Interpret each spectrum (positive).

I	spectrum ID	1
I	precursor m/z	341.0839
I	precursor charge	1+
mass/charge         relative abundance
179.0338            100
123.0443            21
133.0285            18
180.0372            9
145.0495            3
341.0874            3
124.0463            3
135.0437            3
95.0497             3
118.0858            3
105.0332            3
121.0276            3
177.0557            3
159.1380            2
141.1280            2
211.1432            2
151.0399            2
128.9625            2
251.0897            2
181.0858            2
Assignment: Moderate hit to Esculin, O=c1ccc2cc(OC3OC(CO)C(O)C(O)C3O)c(O)cc2o1; C15H16O9 as [M+H]+. The formula is firmer than the structure. Could also be Cichoriin (O=c1ccc2cc(O)c(OC3OC(CO)C(O)C(O)C3O)cc2o1). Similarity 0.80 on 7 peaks. Eluted at 1.5 min.
Peaks: m/z 105.0332 C7H5O+ | m/z 123.0443 C7H7O2+ | m/z 133.0285 C8H5O2+ | m/z 135.0437 C8H7O2+ | m/z 179.0338 C9H7O4+ | m/z 341.0874 precursor

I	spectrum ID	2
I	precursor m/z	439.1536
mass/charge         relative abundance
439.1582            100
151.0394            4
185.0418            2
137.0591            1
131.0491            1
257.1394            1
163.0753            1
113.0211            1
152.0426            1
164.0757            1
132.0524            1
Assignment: Unknown. Eluted at 1.7 min.

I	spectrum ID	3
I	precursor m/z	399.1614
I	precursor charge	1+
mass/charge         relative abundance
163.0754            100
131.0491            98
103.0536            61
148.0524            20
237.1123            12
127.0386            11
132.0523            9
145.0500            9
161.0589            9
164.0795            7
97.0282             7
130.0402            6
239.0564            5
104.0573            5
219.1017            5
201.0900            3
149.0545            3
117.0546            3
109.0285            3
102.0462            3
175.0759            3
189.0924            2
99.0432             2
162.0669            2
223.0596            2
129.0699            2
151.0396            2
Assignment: Ion formula C19H27O9+; adduct and structure open. Estimated probability 1.00. Eluted at 1.7 min.
Peaks: m/z 97.0282 C5H5O2+ | m/z 103.0536 C8H7+ | m/z 127.0386 C6H7O3+ | m/z 131.0491 C9H7O+ | m/z 145.0500 C6H9O4+ | m/z 148.0524 C9H8O2+• | m/z 161.0589 C10H9O2+ | m/z 163.0754 C10H11O2+ | m/z 219.1017 C13H15O3+ | m/z 237.1123 C13H17O4+

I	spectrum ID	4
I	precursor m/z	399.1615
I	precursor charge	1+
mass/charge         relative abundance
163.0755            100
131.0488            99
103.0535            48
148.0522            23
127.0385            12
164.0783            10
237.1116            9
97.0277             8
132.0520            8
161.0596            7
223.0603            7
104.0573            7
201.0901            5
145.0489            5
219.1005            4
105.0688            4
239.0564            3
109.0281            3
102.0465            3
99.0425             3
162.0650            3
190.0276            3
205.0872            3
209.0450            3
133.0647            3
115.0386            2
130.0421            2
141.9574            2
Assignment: Ion formula C19H27O9+; adduct and structure open. Estimated probability 1.00. Eluted at 1.8 min.
Peaks: m/z 97.0277 C5H5O2+ | m/z 103.0535 C8H7+ | m/z 127.0385 C6H7O3+ | m/z 131.0488 C9H7O+ | m/z 145.0489 C6H9O4+ | m/z 148.0522 C9H8O2+• | m/z 161.0596 C10H9O2+ | m/z 163.0755 C10H11O2+ | m/z 201.0901 C13H13O2+ | m/z 219.1005 C13H15O3+ | m/z 223.0603 C11H11O5+ | m/z 237.1116 C13H17O4+

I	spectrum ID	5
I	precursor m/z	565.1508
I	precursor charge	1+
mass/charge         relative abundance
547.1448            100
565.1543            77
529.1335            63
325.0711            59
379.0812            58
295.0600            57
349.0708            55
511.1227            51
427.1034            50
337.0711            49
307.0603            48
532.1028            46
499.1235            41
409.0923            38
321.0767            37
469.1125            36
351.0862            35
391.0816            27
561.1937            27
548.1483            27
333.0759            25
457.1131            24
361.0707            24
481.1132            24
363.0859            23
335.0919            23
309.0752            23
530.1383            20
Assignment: [M+H]+ of C26H28O14: Schaftoside, O=c1cc(-c2ccc(O)cc2)oc2c(C3OCC(O)C(O)C3O)c(O)c(C3OC(CO)C(O)C(O)C3O)c(O)c12, or an isomer much like it. Estimated probability 1.00. Eluted at 2.2 min.
Peaks: m/z 295.0600 C17H11O5+ | m/z 307.0603 C18H11O5+ | m/z 309.0752 C18H13O5+ | m/z 325.0711 C18H13O6+ | m/z 335.0919 C20H15O5+ | m/z 337.0711 C19H13O6+ | m/z 351.0862 C20H15O6+ | m/z 457.1131 C23H21O10+ | m/z 469.1125 C24H21O10+ (loss of C2H8O4) | m/z 481.1132 C25H21O10+ (loss of CH8O4) | m/z 499.1235 C25H23O11+ (loss of CH6O3) | m/z 511.1227 C26H23O11+ (loss of 3 H2O) | m/z 529.1335 C26H25O12+ (loss of 2 H2O) | m/z 547.1448 C26H27O13+ (loss of H2O) | m/z 565.1543 precursor
Ranked candidates for C26H28O14 [M+H]+: 8% Schaftoside, O=c1cc(-c2ccc(O)cc2)oc2c(C3OCC(O)C(O)C3O)c(O)c(C3OC(CO)C(O)C(O)C3O)c(O)c12 | 4% Isoschaftoside, O=c1cc(-c2ccc(O)cc2)oc2c(C3OC(CO)C(O)C(O)C3O)c(O)c(C3OCC(O)C(O)C3O)c(O)c12 | 4% Apigenin 6-C-glucoside 8-C-arabinoside, O=c1cc(-c2ccc(O)cc2)oc2c(C3OC(CO)C(O)C3O)c(O)c(C3OC(CO)C(O)C(O)C3O)c(O)c12 | 84% something else

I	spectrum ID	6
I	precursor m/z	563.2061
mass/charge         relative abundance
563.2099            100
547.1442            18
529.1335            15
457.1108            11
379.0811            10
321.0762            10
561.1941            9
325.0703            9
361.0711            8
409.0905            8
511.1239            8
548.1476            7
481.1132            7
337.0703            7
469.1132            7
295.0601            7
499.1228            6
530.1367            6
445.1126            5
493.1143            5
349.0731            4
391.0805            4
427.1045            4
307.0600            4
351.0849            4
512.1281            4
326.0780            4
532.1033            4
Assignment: No annotation. Eluted at 2.3 min.

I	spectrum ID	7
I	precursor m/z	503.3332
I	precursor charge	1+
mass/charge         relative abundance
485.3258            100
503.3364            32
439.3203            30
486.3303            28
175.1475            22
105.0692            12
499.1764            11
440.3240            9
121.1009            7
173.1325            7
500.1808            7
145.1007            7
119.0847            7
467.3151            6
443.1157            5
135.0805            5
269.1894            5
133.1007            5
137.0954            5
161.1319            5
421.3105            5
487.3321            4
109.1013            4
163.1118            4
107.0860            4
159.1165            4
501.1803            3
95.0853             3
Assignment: Ion formula C30H47O6+; adduct and structure open. Estimated probability 0.99. Eluted at 4.4 min.
Peaks: m/z 105.0692 C8H9+ | m/z 109.1013 C8H13+ | m/z 119.0847 C9H11+ | m/z 121.1009 C9H13+ | m/z 133.1007 C10H13+ | m/z 135.0805 C9H11O+ | m/z 137.0954 C9H13O+ | m/z 145.1007 C11H13+ | m/z 161.1319 C12H17+ | m/z 173.1325 C13H17+ | m/z 175.1475 C13H19+ | m/z 269.1894 C19H25O+ | m/z 421.3105 C29H41O2+ (loss of CH6O4) | m/z 439.3203 C29H43O3+ (loss of CH2O2 + H2O) | m/z 467.3151 C30H43O4+ (loss of 2 H2O) | m/z 485.3258 C30H45O5+ (loss of H2O) | m/z 503.3364 precursor

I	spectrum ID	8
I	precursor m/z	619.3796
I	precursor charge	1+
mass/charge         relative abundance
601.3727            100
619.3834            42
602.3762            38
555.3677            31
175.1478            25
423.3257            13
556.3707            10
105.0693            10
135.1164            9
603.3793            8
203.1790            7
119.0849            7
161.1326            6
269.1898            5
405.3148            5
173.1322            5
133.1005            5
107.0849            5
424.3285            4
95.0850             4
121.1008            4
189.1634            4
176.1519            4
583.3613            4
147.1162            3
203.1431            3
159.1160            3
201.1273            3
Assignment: C35H55O9+; most likely C35H54O9 as [M+H]+. No structure assigned. Estimated probability 0.92. Eluted at 5.0 min.
Peaks: m/z 95.0850 C7H11+ | m/z 105.0693 C8H9+ | m/z 107.0849 C8H11+ | m/z 119.0849 C9H11+ | m/z 121.1008 C9H13+ | m/z 133.1005 C10H13+ | m/z 135.1164 C10H15+ | m/z 161.1326 C12H17+ | m/z 173.1322 C13H17+ | m/z 175.1478 C13H19+ | m/z 203.1790 C15H23+ | m/z 269.1898 C19H25O+ | m/z 405.3148 C29H41O+ | m/z 423.3257 C29H43O2+ | m/z 555.3677 C34H51O6+ (loss of CH2O2 + H2O) | m/z 601.3727 C35H53O8+ (loss of H2O) | m/z 619.3834 precursor

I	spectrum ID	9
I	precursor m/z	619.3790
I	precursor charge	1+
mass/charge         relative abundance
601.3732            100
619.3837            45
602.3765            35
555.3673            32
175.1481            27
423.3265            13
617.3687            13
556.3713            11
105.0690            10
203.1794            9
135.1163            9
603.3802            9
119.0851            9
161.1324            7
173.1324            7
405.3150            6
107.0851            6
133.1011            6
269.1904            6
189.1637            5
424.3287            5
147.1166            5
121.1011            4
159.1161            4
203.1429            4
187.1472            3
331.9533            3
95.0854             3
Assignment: C35H55O9+; most likely C35H54O9 as [M+H]+. No structure assigned. Estimated probability 0.92. Eluted at 5.0 min.
Peaks: m/z 105.0690 C8H9+ | m/z 107.0851 C8H11+ | m/z 119.0851 C9H11+ | m/z 121.1011 C9H13+ | m/z 133.1011 C10H13+ | m/z 135.1163 C10H15+ | m/z 147.1166 C11H15+ | m/z 161.1324 C12H17+ | m/z 173.1324 C13H17+ | m/z 175.1481 C13H19+ | m/z 189.1637 C14H21+ | m/z 203.1794 C15H23+ | m/z 269.1904 C19H25O+ | m/z 405.3150 C29H41O+ | m/z 423.3265 C29H43O2+ | m/z 555.3673 C34H51O6+ (loss of CH2O2 + H2O) | m/z 601.3732 C35H53O8+ (loss of H2O) | m/z 619.3837 precursor

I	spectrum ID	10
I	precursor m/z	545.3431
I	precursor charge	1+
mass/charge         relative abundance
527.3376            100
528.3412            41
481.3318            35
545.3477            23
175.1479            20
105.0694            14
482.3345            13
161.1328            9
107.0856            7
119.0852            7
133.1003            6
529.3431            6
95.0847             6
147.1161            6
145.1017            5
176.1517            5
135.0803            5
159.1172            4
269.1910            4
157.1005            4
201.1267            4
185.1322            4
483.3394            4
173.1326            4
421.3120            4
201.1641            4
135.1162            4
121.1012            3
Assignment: C32H49O7+; most likely C32H48O7 as [M+H]+. No structure assigned. Estimated probability 0.95. Eluted at 5.4 min.
Peaks: m/z 95.0847 C7H11+ | m/z 105.0694 C8H9+ | m/z 107.0856 C8H11+ | m/z 119.0852 C9H11+ | m/z 133.1003 C10H13+ | m/z 135.0803 C9H11O+ | m/z 145.1017 C11H13+ | m/z 147.1161 C11H15+ | m/z 157.1005 C12H13+ | m/z 159.1172 C12H15+ | m/z 161.1328 C12H17+ | m/z 175.1479 C13H19+ | m/z 481.3318 C31H45O4+ (loss of CH2O2 + H2O) | m/z 527.3376 C32H47O6+ (loss of H2O) | m/z 545.3477 precursor

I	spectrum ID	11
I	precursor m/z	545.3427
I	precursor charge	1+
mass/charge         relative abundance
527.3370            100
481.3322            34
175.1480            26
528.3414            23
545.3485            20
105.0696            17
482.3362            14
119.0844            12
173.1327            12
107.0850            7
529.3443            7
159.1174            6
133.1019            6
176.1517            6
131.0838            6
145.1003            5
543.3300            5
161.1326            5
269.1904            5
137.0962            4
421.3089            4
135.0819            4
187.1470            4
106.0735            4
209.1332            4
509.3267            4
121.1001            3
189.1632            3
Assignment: C32H49O7+; most likely C32H48O7 as [M+H]+. No structure assigned. Estimated probability 0.92. Eluted at 5.5 min.
Peaks: m/z 105.0696 C8H9+ | m/z 107.0850 C8H11+ | m/z 119.0844 C9H11+ | m/z 137.0962 C9H13O+ | m/z 145.1003 C11H13+ | m/z 159.1174 C12H15+ | m/z 161.1326 C12H17+ | m/z 173.1327 C13H17+ | m/z 175.1480 C13H19+ | m/z 269.1904 C19H25O+ | m/z 421.3089 C29H41O2+ | m/z 527.3370 C32H47O6+ (loss of H2O) | m/z 545.3485 precursor

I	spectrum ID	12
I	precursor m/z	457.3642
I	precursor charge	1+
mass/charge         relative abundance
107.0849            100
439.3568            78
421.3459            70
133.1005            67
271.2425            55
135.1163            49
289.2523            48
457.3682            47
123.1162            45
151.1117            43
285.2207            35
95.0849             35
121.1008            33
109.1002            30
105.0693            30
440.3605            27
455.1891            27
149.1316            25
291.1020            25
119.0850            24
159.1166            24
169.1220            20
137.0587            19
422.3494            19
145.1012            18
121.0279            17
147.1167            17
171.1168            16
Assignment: Ion formula C30H49O3+; adduct and structure open. Estimated probability 1.00. Eluted at 5.8 min.
Peaks: m/z 95.0849 C7H11+ | m/z 105.0693 C8H9+ | m/z 107.0849 C8H11+ | m/z 109.1002 C8H13+ | m/z 119.0850 C9H11+ | m/z 121.0279 C7H5O2+ | m/z 121.1008 C9H13+ | m/z 123.1162 C9H15+ | m/z 133.1005 C10H13+ | m/z 135.1163 C10H15+ | m/z 137.0587 C8H9O2+ | m/z 145.1012 C11H13+ | m/z 147.1167 C11H15+ | m/z 149.1316 C11H17+ | m/z 151.1117 C10H15O+ | m/z 159.1166 C12H15+ | m/z 169.1220 C10H17O2+ | m/z 171.1168 C13H15+ | m/z 271.2425 C20H31+ | m/z 285.2207 C20H29O+ | m/z 289.2523 C20H33O+ | m/z 421.3459 C30H45O+ (loss of 2 H2O) | m/z 439.3568 C30H47O2+ (loss of H2O) | m/z 457.3682 precursor

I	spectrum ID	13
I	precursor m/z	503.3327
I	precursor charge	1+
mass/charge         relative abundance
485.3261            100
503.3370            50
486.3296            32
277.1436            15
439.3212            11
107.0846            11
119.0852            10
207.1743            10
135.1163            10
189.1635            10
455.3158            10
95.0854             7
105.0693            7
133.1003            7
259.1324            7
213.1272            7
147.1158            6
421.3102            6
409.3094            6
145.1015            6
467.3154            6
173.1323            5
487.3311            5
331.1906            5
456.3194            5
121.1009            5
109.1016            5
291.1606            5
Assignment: C30H47O6+; most likely C30H46O6 as [M+H]+. No structure assigned. Estimated probability 0.98. Eluted at 5.9 min.
Peaks: m/z 95.0854 C7H11+ | m/z 105.0693 C8H9+ | m/z 107.0846 C8H11+ | m/z 109.1016 C8H13+ | m/z 119.0852 C9H11+ | m/z 121.1009 C9H13+ | m/z 133.1003 C10H13+ | m/z 135.1163 C10H15+ | m/z 145.1015 C11H13+ | m/z 147.1158 C11H15+ | m/z 173.1323 C13H17+ | m/z 189.1635 C14H21+ | m/z 207.1743 C14H23O+ | m/z 213.1272 C15H17O+ | m/z 259.1324 C16H19O3+ | m/z 277.1436 C16H21O4+ | m/z 331.1906 C20H27O4+ | m/z 409.3094 C28H41O2+ (loss of C2H6O4) | m/z 421.3102 C29H41O2+ (loss of CH6O4) | m/z 439.3212 C29H43O3+ (loss of CH2O2 + H2O) | m/z 455.3158 C29H43O4+ (loss of CH4O2) | m/z 467.3154 C30H43O4+ (loss of 2 H2O) | m/z 485.3261 C30H45O5+ (loss of H2O) | m/z 503.3370 precursor

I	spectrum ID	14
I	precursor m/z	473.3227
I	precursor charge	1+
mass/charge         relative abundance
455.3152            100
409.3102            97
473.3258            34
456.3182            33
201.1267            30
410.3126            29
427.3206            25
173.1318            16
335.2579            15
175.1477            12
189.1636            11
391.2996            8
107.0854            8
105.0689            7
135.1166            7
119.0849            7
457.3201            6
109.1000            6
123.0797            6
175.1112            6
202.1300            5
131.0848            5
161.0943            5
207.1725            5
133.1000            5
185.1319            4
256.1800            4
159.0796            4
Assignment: C29H45O5+; most likely C29H44O5 as [M+H]+. No structure assigned. Estimated probability 0.97. Eluted at 5.9 min.
Peaks: m/z 105.0689 C8H9+ | m/z 107.0854 C8H11+ | m/z 109.1000 C8H13+ | m/z 119.0849 C9H11+ | m/z 123.0797 C8H11O+ | m/z 131.0848 C10H11+ | m/z 133.1000 C10H13+ | m/z 135.1166 C10H15+ | m/z 159.0796 C11H11O+ | m/z 173.1318 C13H17+ | m/z 175.1112 C12H15O+ | m/z 175.1477 C13H19+ | m/z 185.1319 C14H17+ | m/z 189.1636 C14H21+ | m/z 201.1267 C14H17O+ | m/z 335.2579 C21H35O3+ | m/z 391.2996 C28H39O+ (loss of CH6O4) | m/z 409.3102 C28H41O2+ (loss of CH2O2 + H2O) | m/z 427.3206 C28H43O3+ (loss of CH2O2) | m/z 455.3152 C29H43O4+ (loss of H2O) | m/z 473.3258 precursor

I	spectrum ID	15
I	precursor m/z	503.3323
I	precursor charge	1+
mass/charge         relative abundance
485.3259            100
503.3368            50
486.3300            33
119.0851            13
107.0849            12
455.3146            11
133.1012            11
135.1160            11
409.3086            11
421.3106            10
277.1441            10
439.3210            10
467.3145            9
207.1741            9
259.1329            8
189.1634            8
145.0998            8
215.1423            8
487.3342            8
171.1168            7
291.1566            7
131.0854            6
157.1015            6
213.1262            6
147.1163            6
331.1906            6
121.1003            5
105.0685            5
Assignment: C30H47O6+; most likely C30H46O6 as [M+H]+. No structure assigned. Estimated probability 0.98. Eluted at 5.9 min.
Peaks: m/z 107.0849 C8H11+ | m/z 119.0851 C9H11+ | m/z 121.1003 C9H13+ | m/z 131.0854 C10H11+ | m/z 133.1012 C10H13+ | m/z 135.1160 C10H15+ | m/z 145.0998 C11H13+ | m/z 147.1163 C11H15+ | m/z 157.1015 C12H13+ | m/z 171.1168 C13H15+ | m/z 189.1634 C14H21+ | m/z 207.1741 C14H23O+ | m/z 213.1262 C15H17O+ | m/z 215.1423 C15H19O+ | m/z 259.1329 C16H19O3+ | m/z 331.1906 C20H27O4+ | m/z 409.3086 C28H41O2+ (loss of C2H6O4) | m/z 421.3106 C29H41O2+ (loss of CH6O4) | m/z 439.3210 C29H43O3+ (loss of CH2O2 + H2O) | m/z 455.3146 C29H43O4+ (loss of CH4O2) | m/z 467.3145 C30H43O4+ (loss of 2 H2O) | m/z 485.3259 C30H45O5+ (loss of H2O) | m/z 503.3368 precursor

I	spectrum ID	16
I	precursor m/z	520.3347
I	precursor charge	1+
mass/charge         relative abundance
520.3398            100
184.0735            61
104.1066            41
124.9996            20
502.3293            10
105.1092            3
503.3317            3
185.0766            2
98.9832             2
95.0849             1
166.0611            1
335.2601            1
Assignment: [M+H]+ of LPC 18:2, C26H50NO7P (rule-based lipid annotation). Double-bond position and branching are not determined. Eluted at 6.4 min.
Peaks: m/z 104.1066 C5H14NO+ | m/z 124.9996 C2H6O4P+ | m/z 184.0735 C5H15NO4P+ | m/z 502.3293 C26H49NO6P+ (loss of H2O) | m/z 520.3398 precursor

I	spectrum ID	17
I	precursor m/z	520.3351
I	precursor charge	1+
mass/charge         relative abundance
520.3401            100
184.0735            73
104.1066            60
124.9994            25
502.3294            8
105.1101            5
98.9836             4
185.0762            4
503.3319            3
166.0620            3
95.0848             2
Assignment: Level 3: LPC 18:2 | C26H50NO7P | [M+H]+. The chain is known only by its carbons and double bonds. Eluted at 6.4 min.
Peaks: m/z 98.9836 H4O4P+ | m/z 104.1066 C5H14NO+ | m/z 124.9994 C2H6O4P+ | m/z 166.0620 C5H13NO3P+ | m/z 184.0735 C5H15NO4P+ | m/z 502.3294 C26H49NO6P+ (loss of H2O) | m/z 520.3401 precursor

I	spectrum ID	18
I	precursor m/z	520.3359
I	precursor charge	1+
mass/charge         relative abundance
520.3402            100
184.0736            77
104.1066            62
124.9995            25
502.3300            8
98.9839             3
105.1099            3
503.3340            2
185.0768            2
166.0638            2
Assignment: Fragments are those of a lysophosphatidylcholine. Mass fits LPC 18:2, C26H50NO7P, as [M+H]+. The chain is known only by its carbons and double bonds. Eluted at 6.5 min.
Peaks: m/z 104.1066 C5H14NO+ | m/z 124.9995 C2H6O4P+ | m/z 184.0736 C5H15NO4P+ | m/z 502.3300 C26H49NO6P+ (loss of H2O) | m/z 520.3402 precursor

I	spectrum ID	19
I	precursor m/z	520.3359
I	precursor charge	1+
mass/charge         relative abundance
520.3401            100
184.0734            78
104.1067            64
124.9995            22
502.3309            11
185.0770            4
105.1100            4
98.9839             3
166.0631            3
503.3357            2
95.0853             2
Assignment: lysophosphatidylcholine; LPC 18:2; C26H50NO7P; [M+H]+. Double-bond position and branching are not determined. Eluted at 6.5 min.
Peaks: m/z 104.1067 C5H14NO+ | m/z 124.9995 C2H6O4P+ | m/z 184.0734 C5H15NO4P+ | m/z 520.3401 precursor

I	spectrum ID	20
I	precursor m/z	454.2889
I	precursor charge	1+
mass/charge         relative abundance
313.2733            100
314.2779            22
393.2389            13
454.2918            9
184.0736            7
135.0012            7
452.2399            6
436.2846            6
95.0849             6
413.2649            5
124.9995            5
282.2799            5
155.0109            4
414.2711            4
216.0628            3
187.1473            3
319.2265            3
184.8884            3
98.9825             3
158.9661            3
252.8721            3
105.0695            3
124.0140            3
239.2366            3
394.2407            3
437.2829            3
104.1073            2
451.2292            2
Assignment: Ion formula C21H45NO7P+; adduct and structure open. Likely class: Glycerophospholipids. Estimated probability 1.00. Eluted at 6.5 min.
Peaks: m/z 95.0849 C7H11+ | m/z 124.9995 C2H6O4P+ | m/z 155.0109 C3H8O5P+ | m/z 184.0736 C5H15NO4P+ | m/z 313.2733 C19H37O3+ | m/z 393.2389 C19H38O6P+ (loss of C2H7NO) | m/z 413.2649 C19H42O7P+ (loss of C2H3N) | m/z 454.2918 precursor

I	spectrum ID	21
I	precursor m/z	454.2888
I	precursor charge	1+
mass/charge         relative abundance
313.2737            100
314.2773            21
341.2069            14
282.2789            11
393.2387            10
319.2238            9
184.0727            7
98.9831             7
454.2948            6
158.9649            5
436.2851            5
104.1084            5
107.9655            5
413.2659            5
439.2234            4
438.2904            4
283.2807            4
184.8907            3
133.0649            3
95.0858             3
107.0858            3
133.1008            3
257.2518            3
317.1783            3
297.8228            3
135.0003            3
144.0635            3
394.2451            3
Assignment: Ion formula C21H45NO7P+; adduct and structure open. Likely class: Glycerophospholipids. Estimated probability 1.00. Eluted at 6.6 min.
Peaks: m/z 98.9831 H4O4P+ | m/z 184.0727 C5H15NO4P+ | m/z 282.2789 C18H36NO+ | m/z 313.2737 C19H37O3+ | m/z 341.2069 C15H34O6P+ | m/z 393.2387 C19H38O6P+ (loss of C2H7NO) | m/z 413.2659 C19H42O7P+ (loss of C2H3N) | m/z 454.2948 precursor

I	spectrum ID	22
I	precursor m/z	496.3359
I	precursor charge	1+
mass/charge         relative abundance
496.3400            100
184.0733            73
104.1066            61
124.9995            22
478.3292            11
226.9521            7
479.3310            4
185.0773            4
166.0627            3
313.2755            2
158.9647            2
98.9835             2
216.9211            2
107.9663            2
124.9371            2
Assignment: lysophosphatidylcholine; LPC 16:0; C24H50NO7P; [M+H]+. Eluted at 6.7 min.
Peaks: m/z 104.1066 C5H14NO+ | m/z 124.9995 C2H6O4P+ | m/z 184.0733 C5H15NO4P+ | m/z 478.3292 C24H49NO6P+ (loss of H2O) | m/z 496.3400 precursor

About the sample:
Sample origin: Doronicum excebrum
Mass spectrometer: maXis
Preparation in this study: Freeze-dried plant material extracted with methanol three times; analysed on a maXis qTOF mass spectrometer.
Method: maXis qTOF
Material: root
Extract: methanol
Title: Doronicum excebrum aerial and root extracts
Repository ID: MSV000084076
